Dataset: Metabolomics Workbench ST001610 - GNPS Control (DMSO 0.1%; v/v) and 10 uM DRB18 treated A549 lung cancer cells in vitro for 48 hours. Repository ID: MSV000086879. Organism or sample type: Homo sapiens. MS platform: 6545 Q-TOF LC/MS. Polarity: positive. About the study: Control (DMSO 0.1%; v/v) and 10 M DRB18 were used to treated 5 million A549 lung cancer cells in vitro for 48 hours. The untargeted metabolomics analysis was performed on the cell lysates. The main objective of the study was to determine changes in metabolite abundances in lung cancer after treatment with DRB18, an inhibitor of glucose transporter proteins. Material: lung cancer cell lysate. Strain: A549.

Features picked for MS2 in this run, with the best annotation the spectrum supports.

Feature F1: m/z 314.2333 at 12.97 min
strong (>30%): 85.0286 [C4H5O2+] 255.1122
medium (5-30%): 314.2332 [C17H32NO4+ (precursor)] 240.0898 60.0803 [C3H10N+] 269.1267 227.1174 256.1166 255.1600 [C14H23O4+] 297.1225 135.1168 [C10H15+]
weak (<5%): 241.0926 144.0990 287.1398 270.1275 86.0293 153.1247 298.1270 97.0645 69.0684
Which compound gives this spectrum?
acylcarnitine; CAR 10:1; C17H31NO4; [M+H]+.

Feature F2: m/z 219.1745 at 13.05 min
strong (>30%): 219.1746 [C15H23O+ (precursor)] 203.1437 [C14H19O+]
medium (5-30%): 159.0792 109.0598 133.0970
weak (<5%): 201.1266 204.1495 161.1330 [C12H17+] 93.0693 [C7H9+] 187.1147
Annotation?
Composition C15H23O+; not identified further.

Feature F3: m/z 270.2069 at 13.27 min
strong (>30%): 152.1074 [C9H14NO+]
medium (5-30%): 100.1113 [C6H14N+] 124.1114 [C8H14N+] 252.1946 [C15H26NO2+] 153.1098 83.0845 [C6H11+] 170.1165 [C9H16NO2+]
weak (<5%): 224.2058 98.0955 179.1383 79.0551 253.2001 105.0647 69.0676 55.0548 58.0655 125.0971 101.1123 153.0916
Which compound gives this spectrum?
Likely formula C15H27NO3 ([M+H]+, ion C15H28NO3+).

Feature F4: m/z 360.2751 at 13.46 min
strong (>30%): 85.0285 [C4H5O2+] 360.2753 [C19H38NO5+ (precursor)]
medium (5-30%): 145.0505 60.0802 [C3H10N+] 283.1933
weak (<5%): 103.0391 [C4H7O3+] 181.1566 143.1070 69.0684 86.0324 163.1501 164.1505 55.0523 87.0327 121.0983
Identity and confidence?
Fragments are those of a acylcarnitine. Mass fits CAR 12:0;O, C19H37NO5, as [M+H]+.

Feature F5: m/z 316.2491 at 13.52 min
strong (>30%): 85.0282 [C4H5O2+]
medium (5-30%): 316.2494 [C17H34NO4+ (precursor)] 60.0807 [C3H10N+] 257.1742 [C14H25O4+] 86.0322
weak (<5%): 155.1412 144.1016 [C7H14NO2+] 71.0819 258.1762
Identity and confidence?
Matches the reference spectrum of CAR 10:0: C17H33NO4, ion [M+H]+. The spectrum gives chain length, not branching or attachment site. Belongs to acylcarnitine.

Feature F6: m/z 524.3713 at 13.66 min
strong (>30%): 184.0743 [C12H10NO+] 104.1077 [C5H14NO+] 524.3708 [C26H55NO7P+ (precursor)]
medium (5-30%): 105.1107 86.0966 [C5H12N+] 185.0766 506.3685 186.0746 [C8H12NO4+] 339.2921
weak (<5%): 155.0059 508.3086 60.0798 [C3H10N+] 290.1398 265.2527 124.9964 381.2049 57.0716 71.0839 173.0159 507.3696 419.2488 58.9599
Identity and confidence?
lysophosphatidylcholine; LPC 18:0; C26H54NO7P; [M+H]+.

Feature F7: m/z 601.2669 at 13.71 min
strong (>30%): 299.1400 [C17H19N2O3+]
medium (5-30%): 300.1451 303.1348 [C16H19N2O4+] 304.1362 301.1554 [C17H21N2O3+]
weak (<5%): 301.1228 [C21H17O2+] 285.1269 [C21H17O+] 302.1131 302.1536 341.3088 271.1437 274.0995 243.1123
Best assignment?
Composition C33H37N4O7+; not identified further. Class: Tetrapyrroles and derivatives.

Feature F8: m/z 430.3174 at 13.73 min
strong (>30%): 430.3145 [C23H44NO6+ (precursor)] 85.0278 [C4H5O2+]
medium (5-30%): 269.2108 [C16H29O3+] 60.0798 [C3H10N+] 109.1001 [C8H13+] 184.0709 270.2135 129.0900 [C7H13O2+] 240.1492 325.2277 193.0809 71.0866 83.0855 [C6H11+] 71.0515 144.1062 107.0833 67.0491
weak (<5%): 86.0997 223.2124 86.0292 353.2357 413.3005
Best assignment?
acylcarnitine; CAR 16:1;O2; C23H43NO6; [M+H]+.

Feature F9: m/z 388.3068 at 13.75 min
strong (>30%): 85.0283 [C4H5O2+] 388.3026 [C21H42NO5+ (precursor)] 60.0806 [C3H10N+]
medium (5-30%): 209.1905 [C14H25O+] 191.1813 227.1975 109.1023 311.2183 210.1926 183.1707 57.0694 [C4H9+] 121.1060 135.1174 [C10H15+] 93.0661 231.0694 69.0675 111.0834 149.1310
weak (<5%): 157.0435 153.1259 143.1066 [C8H15O2+] 71.0463
What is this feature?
Fragments are those of a acylcarnitine. Mass fits CAR 14:0;O, C21H41NO5, as [M+H]+.

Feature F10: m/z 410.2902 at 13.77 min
strong (>30%): 85.0282 [C4H5O2+] 410.2887 [C23H40NO5+ (precursor)] 60.0807 [C3H10N+]
medium (5-30%): 145.0490 [C6H9O4+] 93.0696 [C7H9+] 107.0854 [C8H11+] 189.1604 58.0635 95.0857 [C7H11+] 87.0441 [C4H7O2+] 109.1027 133.1021 81.0680 190.1707 163.1423 123.0405
weak (<5%): 103.0399 187.1480 [C14H19+] 86.0292 121.0987 125.0586 [C7H9O2+] 67.0527
What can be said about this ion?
[M+H]+ of CAR 16:3;O, C23H39NO5 (rule-based lipid annotation).

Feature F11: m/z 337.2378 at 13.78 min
strong (>30%): 205.1217 [C13H17O2+] 145.1009 [C11H13+] 85.0277 [C4H5O2+] 99.0804 [C6H11O+] 71.0852 [C5H11+] 169.1040 187.1111
medium (5-30%): 203.1393 159.1186 131.0840 127.1074 67.0529 143.0858 [C11H11+] 134.1075 69.0676 193.1629 109.1032 149.0971 129.0663 91.0551 135.1137 117.0707
Best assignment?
Composition C20H33O4+; not identified further.
Chance of each structure for C20H34O5 [M+H-H2O]+: 13,14-dihydro-15-keto-PGF2alpha (LMFA03010027), CCCCCC(=O)CCC1C(O)CC(O)C1CC=CCCCC(=O)O, p=0.28 | 13,14-dihydro-15-keto Prostaglandin E1, CCCCCC(=O)CCC1C(O)CC(=O)C1CCCCCCC(=O)O, p=0.05 | none of these, p=0.67

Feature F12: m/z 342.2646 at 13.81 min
strong (>30%): 85.0282 [C4H5O2+]
medium (5-30%): 342.2643 [C19H36NO4+ (precursor)] 60.0809 [C3H10N+] 283.1900 [C16H27O4+] 181.1590 [C12H21O+]
weak (<5%): 163.1476 [C12H19+] 83.0855 81.0702 263.2026 111.1142 107.0833 97.1022 111.0798 144.1020
What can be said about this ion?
Lipid: CAR 12:1 (C19H35NO4, [M+H]+).

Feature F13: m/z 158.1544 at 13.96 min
strong (>30%): 57.0694 [C4H9+] 102.0918 [C5H12NO+] 158.1538 [C9H20NO+ (precursor)]
medium (5-30%): 74.0567 103.0965 142.0029
weak (<5%): 58.0763 88.0751 97.9329 98.9571
What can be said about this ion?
Likely formula C9H19NO ([M+H]+, ion C9H20NO+).

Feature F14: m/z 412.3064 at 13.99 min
strong (>30%): 85.0286 [C4H5O2+] 412.3073 [C23H42NO5+ (precursor)]
medium (5-30%): 60.0802 [C3H10N+] 145.0513 [C9H7NO+•] 109.1007 [C8H13+] 121.0992 191.1803 81.0698 [C6H9+] 95.0859 [C7H11+] 69.0706 [C5H9+] 83.0856 [C6H11+] 86.0322 146.0495 144.1020 [C7H14NO2+] 225.1536
weak (<5%): 103.0384 [C4H7O3+] 97.0645 [C6H9O+] 145.1006 [C11H13+] 57.0324 [C3H5O+] 79.0552 123.1158 [C9H15+] 253.2220
Identity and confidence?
Level 3: CAR 16:2;O | C23H41NO5 | [M+H]+. Only the carbons, unsaturation and extra oxygens of the chain are known.

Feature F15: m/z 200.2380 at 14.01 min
strong (>30%): 57.0691 [C4H9+] 200.2358 [C13H30N+ (precursor)] 71.0860 [C5H11+]
medium (5-30%): 69.0705 [C5H9+] 109.1032 58.0710 85.1007 [C6H13+] 112.1092
weak (<5%): 147.1107
Annotation?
Composition C13H30N+; not identified further. Class: Organonitrogen compounds.

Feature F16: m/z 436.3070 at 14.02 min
strong (>30%): 436.3059 [C25H42NO5+ (precursor)] 85.0290 [C4H5O2+] 60.0806 [C3H10N+]
medium (5-30%): 121.0988 135.1177 144.1062 107.0833 93.0695 [C7H9+] 187.1480 [C14H19+] 109.0669 67.0551 [C5H7+] 59.0297 55.0548 [C4H7+] 79.0504 99.0610 61.0852 96.0843 175.1504 89.0587 109.1032 83.0824 115.0413
What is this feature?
[M+H]+ of CAR 18:4;O, C25H41NO5 (rule-based lipid annotation).

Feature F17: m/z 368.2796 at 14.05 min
strong (>30%): 85.0282 [C4H5O2+] 368.2765 [C21H38NO4+ (precursor)]
medium (5-30%): 60.0808 [C3H10N+] 147.1157 [C11H15+] 95.0853 [C7H11+] 109.1012 [C8H13+] 69.0704 [C5H9+] 81.0688 [C6H9+] 161.1335 123.1137 83.0855 [C6H11+] 97.0989 189.1643 [C14H21+] 86.0297 71.0839
weak (<5%): 57.0689 [C4H9+] 144.0994 165.1592 135.1135 197.0808 [C10H13O4+] 93.0716 175.1467 [C13H19+]
Which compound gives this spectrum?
Composition C21H38NO4+; not identified further. Class: Fatty Acyls.

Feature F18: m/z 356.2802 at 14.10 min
strong (>30%): 85.0282 [C4H5O2+]
medium (5-30%): 356.2808 [C20H38NO4+ (precursor)] 60.0804 [C3H10N+] 297.2053 [C17H29O4+] 97.1014 [C7H13+] 83.0860 [C6H11+] 111.1166 [C8H15+] 195.1740 [C13H23O+] 95.0863 [C7H11+]
weak (<5%): 61.0858 57.0693 [C4H9+] 177.1602 157.0513 107.0892 55.0522 87.0442 135.1138 98.0981 298.2068 144.1057 283.0966 177.0839
Best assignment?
Fragments are those of a acylcarnitine. Mass fits CAR 13:1, C20H37NO4, as [M+H]+.

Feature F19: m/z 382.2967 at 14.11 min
strong (>30%): 85.0279 [C4H5O2+] 382.2951 [C22H40NO4+ (precursor)] 69.0690 [C5H9+] 60.0799 [C3H10N+] 123.1159 [C9H15+]
medium (5-30%): 109.1003 [C8H13+] 97.1004 [C7H13+] 139.1096 255.1597 [C14H23O4+] 153.1276 [C10H17O+] 171.0667 86.0297 57.0696 [C4H9+] 241.1395 81.0690 [C6H9+] 203.1728 87.0454 267.1581 [C15H23O4+] 95.0853 [C7H11+] 121.1015 [C9H13+] 147.1133 144.1005
Identity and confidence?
Composition C22H40NO4+; not identified further.

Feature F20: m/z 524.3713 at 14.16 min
strong (>30%): 184.0738 [C5H15NO4P+] 104.1070 [C5H14NO+]
medium (5-30%): 524.3658 [C26H55NO7P+ (precursor)] 339.2892 [C21H39O3+] 341.3051 [C21H41O3+] 86.0966 [C5H12N+] 88.0391 [C3H6NO2+] 506.3515
weak (<5%): 185.0755 105.1110 106.0500 [C3H8NO3+] 60.0825 507.3744 98.9871 125.0003 340.2890 57.0348 139.0730 507.3585
Annotation?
Fragments are those of a lysophosphatidylcholine. Mass fits LPC 18:0, C26H54NO7P, as [M+H]+. Branching and the place of the chain on the backbone are not determined.

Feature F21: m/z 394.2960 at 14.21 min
strong (>30%): 85.0280 [C4H5O2+] 394.2965 [C23H40NO4+ (precursor)] 95.0855 [C7H11+]
medium (5-30%): 67.0545 [C5H7+] 81.0696 [C6H9+] 69.0702 [C5H9+] 109.1002 [C8H13+] 60.0806 [C3H10N+] 121.0988 135.1192 87.0323 149.1289 107.0869 76.0223 83.0854 [C6H11+] 157.0517 97.0990 177.1204 110.0674 82.0761 184.0813 86.0322
Best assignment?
Composition C23H40NO4+; not identified further.

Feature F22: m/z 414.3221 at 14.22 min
strong (>30%): 119.0851 [C9H11+] 85.0280 [C4H5O2+] 414.3221 [C23H44NO5+ (precursor)]
medium (5-30%): 60.0804 [C3H10N+] 145.0503 [C6H9O4+] 135.0813 120.0884 103.0373
weak (<5%): 107.0868 83.0839 69.0699 [C5H9+] 157.0475 217.1933 [C16H25+] 86.0293 57.0326 71.0488 211.2027 144.1022 57.0664 151.1456 137.1326 105.0680
Annotation?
CAR 16:1;O, C23H43NO5, [M+H]+; acylcarnitine by its class-specific fragments.

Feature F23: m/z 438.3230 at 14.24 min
strong (>30%): 85.0275 [C4H5O2+] 438.3228 [C25H44NO5+ (precursor)] 60.0806 [C3H10N+]
medium (5-30%): 107.0871 86.0322 81.0698 [C6H9+] 145.0528 [C9H7NO+•] 111.0431 [C6H7O2+] 83.0857 [C6H11+] 144.1021 [C7H14NO2+] 67.0539 [C5H7+] 55.0547 [C4H7+] 217.1937 [C16H25+] 119.0869 95.0837 147.1192 133.1012 [C10H13+] 184.0717 109.0995 123.1156 [C9H15+] 213.0746 [C10H13O5+] 93.0693 [C7H9+]
What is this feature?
acylcarnitine; CAR 18:3;O; C25H43NO5; [M+H]+.

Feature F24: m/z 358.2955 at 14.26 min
strong (>30%): 85.0279 [C4H5O2+] 358.2957 [C20H40NO4+ (precursor)]
medium (5-30%): 299.2223 [C17H31O4+] 60.0810 [C3H10N+]
weak (<5%): 197.1892 [C13H25O+] 144.1021 57.0705 69.0705 300.2255 71.0841 86.0320 85.1000
What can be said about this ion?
Lipid: CAR 13:0 (C20H39NO4, [M+H]+). The spectrum gives chain length, not branching or attachment site.

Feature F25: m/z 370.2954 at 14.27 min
strong (>30%): 85.0281 [C4H5O2+] 370.2959 [C21H40NO4+ (precursor)]
medium (5-30%): 60.0806 [C3H10N+]
weak (<5%): 86.0315 311.2218 [C18H31O4+] 209.1910 312.2185 85.1006 144.1021 191.1799
What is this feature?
acylcarnitine; CAR 14:1; C21H39NO4; [M+H]+. The chain is known only by its carbons and double bonds.
